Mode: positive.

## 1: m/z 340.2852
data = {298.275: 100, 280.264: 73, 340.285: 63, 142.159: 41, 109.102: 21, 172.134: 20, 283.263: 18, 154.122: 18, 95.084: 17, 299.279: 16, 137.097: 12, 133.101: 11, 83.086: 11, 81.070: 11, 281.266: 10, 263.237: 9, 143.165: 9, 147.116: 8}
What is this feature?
Likely formula C20H37NO3 ([M+H]+, ion C20H38NO3+). Class: Fatty Acyls. (p = 0.78). Retention 7.5 min.

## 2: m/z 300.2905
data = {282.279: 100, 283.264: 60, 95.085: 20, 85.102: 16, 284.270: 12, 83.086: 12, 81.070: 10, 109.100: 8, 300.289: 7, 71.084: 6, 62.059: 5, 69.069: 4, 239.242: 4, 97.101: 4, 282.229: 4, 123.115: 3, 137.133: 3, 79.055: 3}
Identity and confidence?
[M+H]+ of C18H37NO2. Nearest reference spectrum Palmitoylethanolamide, CCCCCCCCCCCCCCCC(=O)NCCO; the fit is partial, so an isomer is as likely. In shorthand, NAE 16:0. The spectrum does not place double bonds or branches. Compound class: Carboximidic acids and derivatives. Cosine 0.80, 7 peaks. Retention 7.6 min.

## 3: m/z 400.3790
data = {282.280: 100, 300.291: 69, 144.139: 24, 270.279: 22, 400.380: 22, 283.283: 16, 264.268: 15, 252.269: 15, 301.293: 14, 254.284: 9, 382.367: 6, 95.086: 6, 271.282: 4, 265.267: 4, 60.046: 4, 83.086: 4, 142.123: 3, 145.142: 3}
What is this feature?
Likely formula C24H49NO3 ([M+H]+, ion C24H50NO3+). (p = 0.79). Retention 7.6 min.

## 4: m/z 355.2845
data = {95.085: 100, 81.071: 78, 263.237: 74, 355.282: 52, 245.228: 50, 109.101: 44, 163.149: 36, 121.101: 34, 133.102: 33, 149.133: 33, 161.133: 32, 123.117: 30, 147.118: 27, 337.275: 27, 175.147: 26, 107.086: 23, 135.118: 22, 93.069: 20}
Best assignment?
[M+H]+ of MG 18:2, C21H38O4; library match, given at the level the spectrum supports. Class: monoacylglycerol. Retention 7.8 min.

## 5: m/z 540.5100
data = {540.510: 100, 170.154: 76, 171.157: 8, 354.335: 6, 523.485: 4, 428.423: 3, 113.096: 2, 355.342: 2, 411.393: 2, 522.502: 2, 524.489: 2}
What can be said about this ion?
Best ion formula, uncertain: C32H66N3O3+. (p = 0.61). Retention 7.8 min.

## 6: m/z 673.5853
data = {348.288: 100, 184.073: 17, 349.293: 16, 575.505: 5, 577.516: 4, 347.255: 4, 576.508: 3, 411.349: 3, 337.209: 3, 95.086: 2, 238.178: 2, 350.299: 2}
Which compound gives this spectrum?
[2M+Na]+ of NAE 18:1, C20H39NO2. This ion alone may not settle the call. (p = 0.91). Retention 7.8 min.

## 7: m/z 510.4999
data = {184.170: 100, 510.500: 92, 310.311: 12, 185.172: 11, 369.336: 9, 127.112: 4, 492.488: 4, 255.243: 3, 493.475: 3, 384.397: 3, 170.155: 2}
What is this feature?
Likely formula C31H63N3O2 ([M+H]+, ion C31H64N3O2+). Class: Fatty Acyls. (p = 0.97). Retention 7.8 min.
Possible structures for C31H63N3O2 [M+H]+ (probability): CCCCCCCCCCCCCCCC(=O)NCCCCNCCCNC(=O)CCCCCCC (in silico) 0.20 | none of these 0.80

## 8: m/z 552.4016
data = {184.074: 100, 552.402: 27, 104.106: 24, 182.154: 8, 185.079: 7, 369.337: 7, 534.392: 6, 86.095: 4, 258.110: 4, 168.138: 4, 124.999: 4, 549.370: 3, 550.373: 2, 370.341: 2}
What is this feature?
[M+H]+ of LPC 20:0, C28H58NO7P (rule-based lipid annotation). Retention 7.9 min.

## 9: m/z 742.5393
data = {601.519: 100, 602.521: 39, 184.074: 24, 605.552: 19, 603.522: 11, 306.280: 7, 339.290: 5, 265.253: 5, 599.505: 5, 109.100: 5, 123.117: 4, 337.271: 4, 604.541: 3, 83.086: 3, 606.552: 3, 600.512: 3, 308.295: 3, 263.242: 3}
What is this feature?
The ion is C41H77NO8P+. Class: Glycerophospholipids. (p = 0.98). Retention 7.9 min.

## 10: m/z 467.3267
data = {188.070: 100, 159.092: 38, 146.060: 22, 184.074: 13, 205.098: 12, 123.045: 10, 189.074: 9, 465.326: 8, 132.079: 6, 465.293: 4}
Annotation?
Lipid FA 18:2 amide of tryptophan (C29H42N2O3, [M+H]+), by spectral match. Class: N-acyl amide. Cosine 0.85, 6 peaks. Retention 8.0 min.

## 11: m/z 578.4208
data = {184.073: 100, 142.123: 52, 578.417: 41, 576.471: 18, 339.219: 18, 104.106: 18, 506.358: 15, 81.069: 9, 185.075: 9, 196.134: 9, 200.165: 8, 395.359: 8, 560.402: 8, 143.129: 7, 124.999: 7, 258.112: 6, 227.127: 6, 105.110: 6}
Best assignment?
Fragments are those of a lysophosphatidylcholine. Mass fits LPC 22:1, C30H60NO7P, as [M+H]+. Retention 8.0 min.

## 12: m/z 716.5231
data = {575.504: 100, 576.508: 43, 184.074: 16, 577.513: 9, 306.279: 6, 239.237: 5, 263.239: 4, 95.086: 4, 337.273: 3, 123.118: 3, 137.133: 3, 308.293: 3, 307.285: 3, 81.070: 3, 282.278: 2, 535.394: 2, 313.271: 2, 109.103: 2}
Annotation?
The ion is C39H75NO8P+. Class: Glycerophospholipids. (p = 1.00). Retention 8.0 min.

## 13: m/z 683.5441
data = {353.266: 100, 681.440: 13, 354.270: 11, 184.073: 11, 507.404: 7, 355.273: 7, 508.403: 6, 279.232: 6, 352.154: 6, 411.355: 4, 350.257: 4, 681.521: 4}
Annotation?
The ion is C38H76NaO8+. (p = 0.95). Retention 8.1 min.

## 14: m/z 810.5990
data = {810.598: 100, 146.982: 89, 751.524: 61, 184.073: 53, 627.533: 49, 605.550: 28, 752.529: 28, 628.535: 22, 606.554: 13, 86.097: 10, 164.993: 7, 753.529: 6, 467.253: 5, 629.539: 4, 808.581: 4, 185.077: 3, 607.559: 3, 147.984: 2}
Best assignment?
[M+Na]+ of C44H86NO8P. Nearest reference: PC 36:1; the fit is partial. Compound class: phosphatidylcholine. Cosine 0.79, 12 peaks. Retention 8.2 min.

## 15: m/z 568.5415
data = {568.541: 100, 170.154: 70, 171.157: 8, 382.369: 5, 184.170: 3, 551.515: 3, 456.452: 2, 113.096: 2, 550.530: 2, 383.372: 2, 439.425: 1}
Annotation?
Ion C34H70N3O3+; neutral C34H69N3O3, RDBE 2; structure open. Retention 8.4 min.

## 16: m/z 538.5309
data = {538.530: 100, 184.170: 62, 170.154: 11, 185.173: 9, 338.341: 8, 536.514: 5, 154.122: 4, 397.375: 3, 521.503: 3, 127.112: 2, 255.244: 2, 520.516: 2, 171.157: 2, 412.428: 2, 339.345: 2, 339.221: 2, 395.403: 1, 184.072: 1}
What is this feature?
Likely formula C33H67N3O2 ([M+H]+, ion C33H68N3O2+). Class: Fatty Acyls. (p = 0.92). Retention 8.5 min.
Possible structures for C33H67N3O2 [M+H]+ (probability): CCCCCCCCCCCCCCCCCC(=O)NCCCCNCCCNC(=O)CCCCCCC (in silico) 0.18 | none of these 0.82

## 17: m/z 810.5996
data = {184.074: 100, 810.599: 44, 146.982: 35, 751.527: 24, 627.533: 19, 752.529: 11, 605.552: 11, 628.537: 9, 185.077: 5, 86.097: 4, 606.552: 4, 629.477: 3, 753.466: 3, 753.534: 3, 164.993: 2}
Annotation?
The ion is C44H86NNaO8P+. Class: Glycerophospholipids. (p = 0.95). Retention 8.7 min.

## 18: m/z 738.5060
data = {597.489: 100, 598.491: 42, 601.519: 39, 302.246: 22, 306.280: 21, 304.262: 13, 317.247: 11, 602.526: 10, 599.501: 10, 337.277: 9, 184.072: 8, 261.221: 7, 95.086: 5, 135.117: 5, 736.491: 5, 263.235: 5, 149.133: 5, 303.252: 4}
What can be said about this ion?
The ion is C41H73NO8P+. Class: Glycerophospholipids. (p = 1.00). Retention 8.7 min.

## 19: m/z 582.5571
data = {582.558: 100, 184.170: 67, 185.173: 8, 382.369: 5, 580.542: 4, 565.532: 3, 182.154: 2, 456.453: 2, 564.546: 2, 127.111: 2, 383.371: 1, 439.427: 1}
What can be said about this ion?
Best formula C35H71N3O3 as [M+H]+; not identified further. Retention 8.7 min.

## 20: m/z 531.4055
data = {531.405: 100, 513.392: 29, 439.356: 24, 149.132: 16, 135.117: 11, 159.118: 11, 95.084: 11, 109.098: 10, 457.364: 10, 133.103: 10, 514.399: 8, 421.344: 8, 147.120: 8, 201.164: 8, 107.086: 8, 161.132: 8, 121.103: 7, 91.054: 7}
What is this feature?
The ion is C33H55O5+. (p = 0.96). Retention 8.8 min.

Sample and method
Source given for the study: food metagenome
MS platform: maXis
Preparation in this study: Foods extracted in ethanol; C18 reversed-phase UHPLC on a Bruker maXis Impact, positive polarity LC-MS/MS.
Run details: material: food; extract: ethanol; dose: 1x dilution; method: C18 RP-UHPLC, positive mode, maXis Impact
Title: FOOD Project - Plate 1
Keywords: Global FoodOmics, plate_1, simple and complex
